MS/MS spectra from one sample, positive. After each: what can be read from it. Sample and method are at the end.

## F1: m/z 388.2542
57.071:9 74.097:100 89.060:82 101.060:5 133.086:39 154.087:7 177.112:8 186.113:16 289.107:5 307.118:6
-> The ion is C16H38NO9+. Class: Organooxygen compounds. Confidence 0.91. It comes off at 2.9 min.
Peak formulas, by exact mass: m/z 57.071 C4H9+ | m/z 89.060 C4H9O2+ | m/z 101.060 C5H9O2+ | m/z 133.086 C6H13O3+ | m/z 154.087 C8H12NO2+ | m/z 177.112 C8H17O4+ | m/z 186.113 C9H16NO3+

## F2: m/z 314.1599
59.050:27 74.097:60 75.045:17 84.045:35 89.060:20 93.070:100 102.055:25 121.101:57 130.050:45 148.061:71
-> [M+H]+ of C15H23NO6; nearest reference CC(=CCNC(CCC(=O)O)C(=O)O)CCC=C(C)C(=O)O, or a close isomer. It comes off at 2.9 min.
Peak formulas, by exact mass: m/z 75.045 C3H7O2+ | m/z 84.045 C4H6NO+ | m/z 93.070 C7H9+ | m/z 102.055 C4H8NO2+ | m/z 121.101 C9H13+ | m/z 130.050 C5H8NO3+ | m/z 148.061 C5H10NO4+

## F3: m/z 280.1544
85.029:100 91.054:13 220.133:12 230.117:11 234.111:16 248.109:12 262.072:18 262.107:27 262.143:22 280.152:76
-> The ion is C15H22NO4+. Confidence 0.98. It comes off at 2.5 min.
Peak formulas, by exact mass: m/z 85.029 C4H5O2+ | m/z 91.054 C7H7+ | m/z 220.133 C13H18NO2+ (loss of C2H4O2) | m/z 280.152 precursor

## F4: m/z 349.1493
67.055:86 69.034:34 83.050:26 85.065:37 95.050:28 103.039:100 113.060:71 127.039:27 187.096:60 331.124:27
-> The ion is C15H25O9+. Confidence 0.96. It comes off at 2.8 min.
Peak formulas, by exact mass: m/z 67.055 C5H7+ | m/z 69.034 C4H5O+ | m/z 83.050 C5H7O+ | m/z 85.065 C5H9O+ | m/z 95.050 C6H7O+ | m/z 103.039 C4H7O3+ | m/z 113.060 C6H9O2+ | m/z 127.039 C6H7O3+ | m/z 187.096 C9H15O4+

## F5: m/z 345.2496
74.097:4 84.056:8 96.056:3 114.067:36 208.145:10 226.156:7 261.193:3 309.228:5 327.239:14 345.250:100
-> Ion C16H33N4O4+, likely [M+H]+ of C16H32N4O4; structure open. Confidence 0.85. It comes off at 3.0 min.
Peak formulas, by exact mass: m/z 74.097 C4H12N+ | m/z 84.056 C3H6N3+ | m/z 96.056 C4H6N3+ | m/z 114.067 C4H8N3O+ | m/z 226.156 C11H20N3O2+ | m/z 261.193 C11H25N4O3+ (loss of C5H8O) | m/z 309.228 C16H29N4O2+ (loss of 2 H2O) | m/z 327.239 C16H31N4O3+ (loss of H2O) | m/z 345.250 precursor

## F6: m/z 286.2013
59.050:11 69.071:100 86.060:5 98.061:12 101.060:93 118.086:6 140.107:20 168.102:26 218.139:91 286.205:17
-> The ion is C15H28NO4+. Confidence 0.95. It comes off at 2.9 min.
Peak formulas, by exact mass: m/z 59.050 C3H7O+ | m/z 69.071 C5H9+ | m/z 86.060 C4H8NO+ | m/z 98.061 C5H8NO+ | m/z 101.060 C5H9O2+ | m/z 118.086 C5H12NO2+ | m/z 140.107 C8H14NO+ | m/z 168.102 C9H14NO2+ | m/z 218.139 C10H20NO4+ (loss of C5H8) | m/z 286.205 precursor

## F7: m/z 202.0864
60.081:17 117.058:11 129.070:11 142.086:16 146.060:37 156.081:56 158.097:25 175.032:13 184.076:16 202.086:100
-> The ion is C12H12NO2+. Class: Indoles and derivatives. Confidence 1.00. It comes off at 2.3 min.
Peak formulas, by exact mass: m/z 117.058 C8H7N+• | m/z 129.070 C10H9+ (loss of C2H3NO2) | m/z 146.060 C9H8NO+ (loss of C3H4O) | m/z 156.081 C11H10N+ (loss of CH2O2) | m/z 158.097 C11H12N+ (loss of CO2) | m/z 184.076 C12H10NO+ (loss of H2O) | m/z 202.086 precursor

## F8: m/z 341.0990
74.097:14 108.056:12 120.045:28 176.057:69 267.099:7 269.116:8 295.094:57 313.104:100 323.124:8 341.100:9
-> Ion C15H13N6O4+, likely [M+H]+ of C15H12N6O4; structure open. Confidence 0.99. It comes off at 2.5 min.
Ranked candidates for C15H12N6O4 [M+H]+: Nc1nc2ncc(CN(C=O)c3ccc(C(=O)O)cc3)nc2c(=O)[nH]1, p=10% | Nc1nc2ncc(CNc3ccc(C(=O)C(=O)O)cc3)nc2c(=O)[nH]1, p=7% | not listed, p=83%
Peak formulas, by exact mass: m/z 108.056 C5H6N3+ | m/z 120.045 C7H6NO+ | m/z 176.057 C7H6N5O+ | m/z 267.099 C13H11N6O+ (loss of C2H2O3) | m/z 269.116 C13H13N6O+ (loss of C2O3) | m/z 295.094 C14H11N6O2+ (loss of CH2O2) | m/z 313.104 C14H13N6O3+ (loss of CO) | m/z 341.100 precursor

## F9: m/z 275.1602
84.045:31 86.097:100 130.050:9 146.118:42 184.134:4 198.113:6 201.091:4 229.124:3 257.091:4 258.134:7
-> Level 3: related to the [M+H]+ ion of gamma-Glutamylleucine, CC(C)CC(NC(=O)CCC(N)C(=O)O)C(=O)O, with +CH2 (+14.0157 Da). (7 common, 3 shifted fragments) That gives C12H22N2O5 ([M+H]+). Most simply one more CH2 (methylated form or homolog), position undetermined. The link is tentative. It comes off at 2.8 min.
Peak formulas, by exact mass: m/z 84.045 C4H6NO+ | m/z 86.097 C5H12N+ | m/z 130.050 C5H8NO3+ | m/z 146.118 C7H16NO2+ | m/z 184.134 C10H18NO2+ (loss of C2H5NO3) | m/z 198.113 C10H16NO3+ (loss of C2H7NO2) | m/z 258.134 C12H20NO5+ (loss of NH3)

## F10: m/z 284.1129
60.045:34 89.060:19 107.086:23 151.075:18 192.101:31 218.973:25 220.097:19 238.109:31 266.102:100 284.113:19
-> Ion C13H18NO6+, likely [M+H]+ of C13H17NO6; structure open. Confidence 0.91. It comes off at 2.5 min.
Peak formulas, by exact mass: m/z 60.045 C2H6NO+ | m/z 89.060 C4H9O2+ | m/z 107.086 C8H11+ | m/z 151.075 C9H11O2+ | m/z 220.097 C12H14NO3+ (loss of CH2O2 + H2O) | m/z 238.109 C12H16NO4+ (loss of CH2O2) | m/z 266.102 C13H16NO5+ (loss of H2O) | m/z 284.113 precursor

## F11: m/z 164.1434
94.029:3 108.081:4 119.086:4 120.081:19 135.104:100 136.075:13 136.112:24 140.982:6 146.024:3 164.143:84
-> Ion C11H18N+, likely [M+H]+ of C11H17N; structure open. Confidence 0.94. It comes off at 2.6 min.
Ranked candidates for C11H17N [M+H]+: N,N-diethyl-3-methylaniline, CCN(CC)c1cccc(C)c1, p=48% | N,N-diethyl-4-methylaniline, CCN(CC)c1ccc(C)cc1, p=4% | not listed, p=48%
Peak formulas, by exact mass: m/z 108.081 C7H10N+ (loss of C4H8) | m/z 120.081 C8H10N+ (loss of C3H8) | m/z 135.104 C9H13N+• | m/z 136.112 C9H14N+ (loss of C2H4) | m/z 164.143 precursor

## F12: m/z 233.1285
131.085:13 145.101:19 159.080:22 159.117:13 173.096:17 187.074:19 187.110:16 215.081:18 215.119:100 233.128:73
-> Formula only (level 4): ion C13H17N2O2+; adduct uncertain. It comes off at 2.7 min.
Peak formulas, by exact mass: m/z 131.085 C10H11+ | m/z 145.101 C11H13+ (loss of C2H4N2O2) | m/z 159.080 C11H11O+ (loss of C2H6N2O) | m/z 159.117 C12H15+ (loss of CH2N2O2) | m/z 173.096 C12H13O+ (loss of CH4N2O) | m/z 215.119 C13H15N2O+ (loss of H2O) | m/z 233.128 precursor

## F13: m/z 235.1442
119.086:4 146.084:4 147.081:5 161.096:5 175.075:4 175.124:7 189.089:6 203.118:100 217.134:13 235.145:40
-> The ion is C13H19N2O2+. Confidence 0.96. It comes off at 2.4 min.
Peak formulas, by exact mass: m/z 147.081 C10H11O+ (loss of C3H8N2O) | m/z 161.096 C11H13O+ (loss of C2H6N2O) | m/z 175.075 C11H11O2+ (loss of C2H8N2) | m/z 175.124 C11H15N2+ (loss of C2H4O2) | m/z 203.118 C12H15N2O+ (loss of CH4O) | m/z 217.134 C13H17N2O+ (loss of H2O) | m/z 235.145 precursor

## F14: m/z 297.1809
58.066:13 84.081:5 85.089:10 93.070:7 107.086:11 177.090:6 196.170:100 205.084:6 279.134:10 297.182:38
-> The ion is C15H25N2O4+. This ion alone may not settle the call. Confidence 0.93. It comes off at 2.5 min.
Peak formulas, by exact mass: m/z 58.066 C3H8N+ | m/z 84.081 C5H10N+ | m/z 93.070 C7H9+ | m/z 107.086 C8H11+ | m/z 196.170 C12H22NO+ | m/z 297.182 precursor

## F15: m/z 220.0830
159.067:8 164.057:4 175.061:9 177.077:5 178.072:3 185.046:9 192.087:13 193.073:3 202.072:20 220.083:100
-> C9H9N5O2, [M+H]+, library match (level 2). SMILES Nc1nc(=O)c2nc(C(=O)CC)cnc2[nH]1. It comes off at 2.6 min.
Peak formulas, by exact mass: m/z 159.067 C8H7N4+ (loss of CH3NO2) | m/z 164.057 C6H6N5O+ (*c1cnc2[nH]c(N)nc(=O)c2n1) | m/z 175.061 C8H7N4O+ (loss of CH3NO) | m/z 177.077 C8H9N4O+ (loss of HNCO) | m/z 178.072 C7H8N5O+ (loss of C2H2O) | m/z 185.046 C9H5N4O+ (loss of H2O + NH3) | m/z 192.087 C8H10N5O+ (loss of CO) | m/z 193.073 C8H9N4O2+ (loss of HCN) | m/z 202.072 C9H8N5O+ (loss of H2O) | m/z 220.083 precursor

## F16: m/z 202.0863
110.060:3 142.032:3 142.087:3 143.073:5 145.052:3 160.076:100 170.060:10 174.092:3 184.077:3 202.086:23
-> The ion is C12H12NO2+. Confidence 1.00. It comes off at 2.7 min.
Peak formulas, by exact mass: m/z 160.076 C10H10NO+ (loss of C2H2O) | m/z 170.060 C11H8NO+ (loss of CH4O) | m/z 202.086 precursor

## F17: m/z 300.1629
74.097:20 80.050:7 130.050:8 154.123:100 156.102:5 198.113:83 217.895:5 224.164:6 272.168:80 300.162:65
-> Tentative composition C15H26NO3S+. This ion alone may not settle the call. Confidence 0.53. It comes off at 3.0 min.
Peak formulas, by exact mass: m/z 74.097 C4H12N+ | m/z 80.050 C5H6N+ | m/z 130.050 C5H8NO3+ | m/z 154.123 C9H16NO+ | m/z 156.102 C8H14NO2+ | m/z 198.113 C10H16NO3+ | m/z 224.164 C13H22NO2+ (loss of C2H4OS) | m/z 272.168 C14H26NO2S+ (loss of CO) | m/z 300.162 precursor

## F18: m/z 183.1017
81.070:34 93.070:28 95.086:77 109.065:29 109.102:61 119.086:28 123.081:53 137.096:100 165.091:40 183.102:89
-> The ion is C10H15O3+. Confidence 1.00. It comes off at 2.9 min.
Peak formulas, by exact mass: m/z 81.070 C6H9+ | m/z 93.070 C7H9+ (loss of C3H6O3) | m/z 95.086 C7H11+ (loss of C3H4O3) | m/z 109.065 C7H9O+ (loss of C3H6O2) | m/z 109.102 C8H13+ (loss of C2H2O3) | m/z 119.086 C9H11+ (loss of CH2O2 + H2O) | m/z 123.081 C8H11O+ (loss of C2H4O2) | m/z 137.096 C9H13O+ (loss of CH2O2) | m/z 165.091 C10H13O2+ (loss of H2O) | m/z 183.102 precursor

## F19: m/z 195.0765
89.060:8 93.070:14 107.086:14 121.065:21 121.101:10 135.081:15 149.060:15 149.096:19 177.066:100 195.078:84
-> Ion C9H11N2O3+, likely [M+H]+ of C9H10N2O3; structure open. Confidence 0.87. It comes off at 2.5 min.
Peak formulas, by exact mass: m/z 93.070 C7H9+ | m/z 107.086 C8H11+ (loss of CN2O3) | m/z 121.065 C8H9O+ (loss of CH2N2O2) | m/z 177.066 C9H9N2O2+ (loss of H2O) | m/z 195.078 precursor

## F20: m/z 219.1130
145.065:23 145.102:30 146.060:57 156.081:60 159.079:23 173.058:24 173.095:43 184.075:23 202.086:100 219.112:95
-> The ion is C12H15N2O2+. Confidence 0.99. It comes off at 2.3 min.
Peak formulas, by exact mass: m/z 145.065 C10H9O+ (loss of C2H6N2O) | m/z 145.102 C11H13+ (loss of CH2N2O2) | m/z 146.060 C9H8NO+ (loss of C3H7NO) | m/z 156.081 C11H10N+ (loss of CH5NO2) | m/z 184.075 C12H10NO+ (loss of H2O + NH3) | m/z 202.086 C12H12NO2+ (loss of NH3) | m/z 219.112 precursor

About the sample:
Source given for the study: environmental samples
Instrument: Q Exactive HF
Study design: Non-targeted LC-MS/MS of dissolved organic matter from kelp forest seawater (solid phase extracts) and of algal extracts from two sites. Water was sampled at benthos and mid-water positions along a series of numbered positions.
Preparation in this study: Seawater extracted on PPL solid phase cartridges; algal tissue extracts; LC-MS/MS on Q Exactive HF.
Material: seawater dissolved organic matter
Setting: kelp forest site 1
Extract: PPL solid phase extraction
Water position: Benthos
Title: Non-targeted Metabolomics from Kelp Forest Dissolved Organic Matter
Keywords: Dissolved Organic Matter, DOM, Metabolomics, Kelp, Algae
